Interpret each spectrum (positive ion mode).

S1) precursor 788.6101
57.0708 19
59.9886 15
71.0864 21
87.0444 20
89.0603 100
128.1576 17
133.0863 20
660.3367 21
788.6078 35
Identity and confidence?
Ion C40H86NO13+, likely [M+NH4]+ of C40H82O13; structure open. Likely class: Organooxygen compounds. Collision energy 27.5.
Ranked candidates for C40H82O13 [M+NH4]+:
  CCCCCCCCCCCCCCCCOCCOCCOCCOCCOCCOCCOCCOCCOCCOCCOCCOCCO, p=48%
  CCCCCCCCCCCCC(CC)COCCOCCOCCOCCOCCOCCOCCOCCOCCOCCOCCOCCO, p=3%
  other, p=49%
Peaks:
  57.0708 = C4H9+
  71.0864 = C5H11+
  87.0444 = C4H7O2+
  89.0603 = C4H9O2+
  133.0863 = C6H13O3+
  788.6078 = C40H86NO13+ precursor

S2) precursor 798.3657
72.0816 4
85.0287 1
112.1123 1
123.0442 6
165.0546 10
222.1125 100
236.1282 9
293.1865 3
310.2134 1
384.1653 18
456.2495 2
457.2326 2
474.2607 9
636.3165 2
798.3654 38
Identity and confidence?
Ion C37H56N3O16+, likely [M+H]+ of C37H55N3O16; structure open. Likely class: Phenols. Collision energy 27.5.
Peaks:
  123.0442 = C7H7O2+
  165.0546 = C9H9O3+
  222.1125 = C12H16NO3+
  236.1282 = C13H18NO3+
  384.1653 = C18H26NO8+
  474.2607 = C25H36N3O6+
  798.3654 = C37H56N3O16+ precursor

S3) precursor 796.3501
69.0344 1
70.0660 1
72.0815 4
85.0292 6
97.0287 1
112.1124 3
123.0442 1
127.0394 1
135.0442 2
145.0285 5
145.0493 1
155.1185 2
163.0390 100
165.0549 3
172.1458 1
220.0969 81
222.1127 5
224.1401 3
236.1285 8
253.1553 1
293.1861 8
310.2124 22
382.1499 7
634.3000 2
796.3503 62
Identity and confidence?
Ion formula C37H54N3O16+; adduct and structure open. Likely class: Organooxygen compounds. Collision energy 27.5.
Peaks:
  85.0292 = C4H5O2+
  145.0285 = C9H5O2+
  163.0390 = C9H7O3+
  220.0969 = C12H14NO3+
  222.1127 = C12H16NO3+
  236.1285 = C13H18NO3+
  293.1861 = C16H25N2O3+
  310.2124 = C16H28N3O3+
  382.1499 = C18H24NO8+
  796.3503 = C37H54N3O16+ precursor

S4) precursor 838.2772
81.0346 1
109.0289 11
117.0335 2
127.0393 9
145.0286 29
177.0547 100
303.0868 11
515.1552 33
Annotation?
[M+NH4]+ of C38H44O20: Smiglaside C (Not validated), COc1cc(C=CC(=O)OCC2OC(CO)(OC3OC(COC(C)=O)C(OC(C)=O)C(O)C3OC(C)=O)C(OC(=O)C=Cc3ccc(O)c(OC)c3)C2O)ccc1O, or an isomer much like it. Likely class: Carboxylic acids and derivatives. Collision energy 27.5.
Ranked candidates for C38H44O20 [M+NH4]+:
  Smiglaside C (Not validated), COc1cc(C=CC(=O)OCC2OC(CO)(OC3OC(COC(C)=O)C(OC(C)=O)C(O)C3OC(C)=O)C(OC(=O)C=Cc3ccc(O)c(OC)c3)C2O)ccc1O, p=35%
  COc1cc(C=CC(=O)OCC2OC(COC(C)=O)(OC3OC(COC(C)=O)C(O)C(O)C3O)C(OC(=O)C=Cc3ccc(O)c(OC)c3)C2OC(C)=O)ccc1O, p=3%
  other, p=62%
Peaks:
  109.0289 = C6H5O2+
  127.0393 = C6H7O3+
  145.0286 = C9H5O2+
  177.0547 = C10H9O3+
  303.0868 = C16H15O6+
  515.1552 = C26H27O11+

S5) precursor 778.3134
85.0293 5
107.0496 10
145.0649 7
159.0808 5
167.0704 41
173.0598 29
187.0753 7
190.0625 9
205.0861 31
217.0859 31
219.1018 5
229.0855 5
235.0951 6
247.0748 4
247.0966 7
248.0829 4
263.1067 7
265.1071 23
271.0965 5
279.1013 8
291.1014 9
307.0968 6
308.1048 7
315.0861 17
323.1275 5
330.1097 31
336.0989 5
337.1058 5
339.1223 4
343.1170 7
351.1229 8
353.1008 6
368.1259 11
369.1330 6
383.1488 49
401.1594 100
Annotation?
Ion C34H52NO19+, likely [M+NH4]+ of C34H48O19; structure open. Collision energy 27.5.
Peaks:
  85.0293 = C4H5O2+
  107.0496 = C7H7O+
  145.0649 = C10H9O+
  159.0808 = C11H11O+
  167.0704 = C9H11O3+
  173.0598 = C11H9O2+
  187.0753 = C12H11O2+
  205.0861 = C12H13O3+
  217.0859 = C13H13O3+
  219.1018 = C13H15O3+
  229.0855 = C14H13O3+
  247.0966 = C14H15O4+
  263.1067 = C18H15O2+
  265.1071 = C14H17O5+
  271.0965 = C16H15O4+
  279.1013 = C18H15O3+
  291.1014 = C19H15O3+
  307.0968 = C19H15O4+
  315.0861 = C17H15O6+
  323.1275 = C20H19O4+
  330.1097 = C18H18O6+•
  339.1223 = C20H19O5+
  343.1170 = C19H19O6+
  351.1229 = C21H19O5+
  368.1259 = C21H20O6+•
  369.1330 = C21H21O6+
  383.1488 = C22H23O6+
  401.1594 = C22H25O7+

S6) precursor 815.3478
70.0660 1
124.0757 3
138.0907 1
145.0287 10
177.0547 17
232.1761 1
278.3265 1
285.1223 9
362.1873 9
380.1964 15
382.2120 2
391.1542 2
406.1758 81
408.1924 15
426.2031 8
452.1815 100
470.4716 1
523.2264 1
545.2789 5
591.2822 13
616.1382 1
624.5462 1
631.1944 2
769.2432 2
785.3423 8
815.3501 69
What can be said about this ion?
Unknown. Collision energy 27.5.

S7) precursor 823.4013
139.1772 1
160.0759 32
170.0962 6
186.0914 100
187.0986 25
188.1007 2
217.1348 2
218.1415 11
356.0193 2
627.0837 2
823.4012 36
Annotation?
Unassigned. Collision energy 27.5.

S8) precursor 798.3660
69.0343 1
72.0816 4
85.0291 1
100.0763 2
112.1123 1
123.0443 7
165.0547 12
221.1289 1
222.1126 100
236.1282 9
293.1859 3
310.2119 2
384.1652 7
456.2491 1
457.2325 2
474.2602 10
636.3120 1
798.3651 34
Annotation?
Ion C37H56N3O16+, likely [M+H]+ of C37H55N3O16; structure open. Likely class: Phenols. Collision energy 27.5.
Peaks:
  123.0443 = C7H7O2+
  165.0547 = C9H9O3+
  222.1126 = C12H16NO3+
  236.1282 = C13H18NO3+
  384.1652 = C18H26NO8+
  474.2602 = C25H36N3O6+
  798.3651 = C37H56N3O16+ precursor

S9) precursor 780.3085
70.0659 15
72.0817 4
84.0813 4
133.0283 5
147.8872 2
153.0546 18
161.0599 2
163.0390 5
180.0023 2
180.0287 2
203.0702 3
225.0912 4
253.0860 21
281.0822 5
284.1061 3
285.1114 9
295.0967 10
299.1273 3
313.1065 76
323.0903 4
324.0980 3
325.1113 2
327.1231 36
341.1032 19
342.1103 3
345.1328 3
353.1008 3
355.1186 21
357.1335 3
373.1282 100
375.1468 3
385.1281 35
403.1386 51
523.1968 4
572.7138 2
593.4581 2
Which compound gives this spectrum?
No confident match or formula. Collision energy 27.5.

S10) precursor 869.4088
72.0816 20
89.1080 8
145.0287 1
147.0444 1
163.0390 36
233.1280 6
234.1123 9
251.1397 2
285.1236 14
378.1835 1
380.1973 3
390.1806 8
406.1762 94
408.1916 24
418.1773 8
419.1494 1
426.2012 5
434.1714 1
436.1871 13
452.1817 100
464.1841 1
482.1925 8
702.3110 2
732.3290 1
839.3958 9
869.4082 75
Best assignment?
No annotation. Collision energy 27.5.

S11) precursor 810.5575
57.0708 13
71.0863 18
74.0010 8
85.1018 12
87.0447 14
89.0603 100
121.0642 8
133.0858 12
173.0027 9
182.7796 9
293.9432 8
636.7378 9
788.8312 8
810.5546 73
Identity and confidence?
Ion C41H80NO14+, likely [M+NH4]+ of C41H76O14; structure open. Likely class: Phenol ethers. Collision energy 27.5.
Ranked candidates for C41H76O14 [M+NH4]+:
  CCCCCCCCCc1ccc(OCCOCCOCCOCCOCCOCCOCCOCCOCCOCCOCCOCCOCCO)cc1, p=44%
  CCCCCC(C)(CC)c1ccc(OCCOCCOCCOCCOCCOCCOCCOCCOCCOCCOCCOCCOCCO)cc1, p=4%
  CCCCCCC(C)(C)c1ccc(OCCOCCOCCOCCOCCOCCOCCOCCOCCOCCOCCOCCOCCO)cc1, p=4%
  CCC(C)CCC(CC)c1ccc(OCCOCCOCCOCCOCCOCCOCCOCCOCCOCCOCCOCCOCCO)cc1, p=3%
  other, p=45%
Peaks:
  57.0708 = C4H9+
  71.0863 = C5H11+
  85.1018 = C6H13+
  87.0447 = C4H7O2+
  89.0603 = C4H9O2+
  121.0642 = C8H9O+
  133.0858 = C6H13O3+
  810.5546 = C41H80NO14+ precursor

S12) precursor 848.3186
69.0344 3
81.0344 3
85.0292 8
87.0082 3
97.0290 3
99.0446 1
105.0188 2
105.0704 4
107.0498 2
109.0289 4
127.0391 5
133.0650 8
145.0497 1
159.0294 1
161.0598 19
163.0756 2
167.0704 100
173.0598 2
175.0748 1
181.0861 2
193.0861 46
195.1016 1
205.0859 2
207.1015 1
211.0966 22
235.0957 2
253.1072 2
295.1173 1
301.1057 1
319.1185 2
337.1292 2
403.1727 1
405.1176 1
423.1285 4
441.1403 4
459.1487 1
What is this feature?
Ion C37H54NO21+, likely [M+NH4]+ of C37H50O21; structure open. Collision energy 27.5.
Peaks:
  85.0292 = C4H5O2+
  105.0704 = C8H9+
  109.0289 = C6H5O2+
  127.0391 = C6H7O3+
  133.0650 = C9H9O+
  161.0598 = C10H9O2+
  167.0704 = C9H11O3+
  193.0861 = C11H13O3+
  211.0966 = C11H15O4+
  423.1285 = C20H23O10+

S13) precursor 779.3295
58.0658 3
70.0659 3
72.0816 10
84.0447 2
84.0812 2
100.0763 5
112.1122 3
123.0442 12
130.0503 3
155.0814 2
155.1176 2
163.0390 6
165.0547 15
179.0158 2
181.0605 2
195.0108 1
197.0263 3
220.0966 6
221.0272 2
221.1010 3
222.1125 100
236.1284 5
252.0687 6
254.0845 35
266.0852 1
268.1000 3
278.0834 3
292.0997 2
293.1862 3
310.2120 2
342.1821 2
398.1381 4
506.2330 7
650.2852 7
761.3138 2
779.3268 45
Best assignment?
Unknown. Collision energy 27.5.

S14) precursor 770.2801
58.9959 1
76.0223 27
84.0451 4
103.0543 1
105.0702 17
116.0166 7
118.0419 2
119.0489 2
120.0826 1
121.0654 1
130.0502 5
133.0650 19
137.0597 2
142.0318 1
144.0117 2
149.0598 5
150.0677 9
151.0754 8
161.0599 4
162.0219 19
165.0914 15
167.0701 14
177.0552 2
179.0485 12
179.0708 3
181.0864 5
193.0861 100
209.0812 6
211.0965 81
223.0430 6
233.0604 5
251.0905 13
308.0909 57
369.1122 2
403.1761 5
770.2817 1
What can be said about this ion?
No confident match or formula. Collision energy 27.5.

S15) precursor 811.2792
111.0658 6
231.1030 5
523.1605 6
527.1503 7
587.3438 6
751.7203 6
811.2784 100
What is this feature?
Unknown. Collision energy 27.5.

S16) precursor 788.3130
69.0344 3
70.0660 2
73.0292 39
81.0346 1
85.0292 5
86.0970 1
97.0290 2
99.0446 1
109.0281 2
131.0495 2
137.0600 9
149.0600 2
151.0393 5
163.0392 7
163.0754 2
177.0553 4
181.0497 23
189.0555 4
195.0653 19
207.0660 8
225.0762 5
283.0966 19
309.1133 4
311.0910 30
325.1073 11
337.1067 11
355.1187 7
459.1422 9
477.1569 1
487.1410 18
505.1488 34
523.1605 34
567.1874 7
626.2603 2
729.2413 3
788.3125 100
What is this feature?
No annotation. Collision energy 27.5.

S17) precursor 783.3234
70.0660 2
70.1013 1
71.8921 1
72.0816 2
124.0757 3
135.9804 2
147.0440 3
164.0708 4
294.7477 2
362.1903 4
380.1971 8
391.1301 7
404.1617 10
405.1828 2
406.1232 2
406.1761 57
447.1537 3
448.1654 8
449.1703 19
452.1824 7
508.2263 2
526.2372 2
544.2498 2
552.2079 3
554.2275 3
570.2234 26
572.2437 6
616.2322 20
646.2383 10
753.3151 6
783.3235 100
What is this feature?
Unassigned. Collision energy 27.5.

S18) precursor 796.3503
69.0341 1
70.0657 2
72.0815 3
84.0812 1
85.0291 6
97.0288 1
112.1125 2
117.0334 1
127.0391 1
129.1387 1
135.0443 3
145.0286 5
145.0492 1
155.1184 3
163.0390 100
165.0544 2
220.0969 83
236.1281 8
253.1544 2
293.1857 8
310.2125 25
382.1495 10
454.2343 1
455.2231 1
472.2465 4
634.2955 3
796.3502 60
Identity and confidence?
Ion C37H54N3O16+, likely [M+H]+ of C37H53N3O16; structure open. Likely class: Organooxygen compounds. Collision energy 27.5.
Peaks:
  85.0291 = C4H5O2+
  145.0286 = C9H5O2+
  163.0390 = C9H7O3+
  220.0969 = C12H14NO3+
  236.1281 = C13H18NO3+
  293.1857 = C16H25N2O3+
  310.2125 = C16H28N3O3+
  382.1495 = C18H24NO8+
  796.3502 = C37H54N3O16+ precursor

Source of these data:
Species named by the depositors: Selaginella moellendorffii
Acquired on: Q Exactive
Dataset: Reference metabolome of Selaginella moellendorffii, several tissues, redundant spectra removed
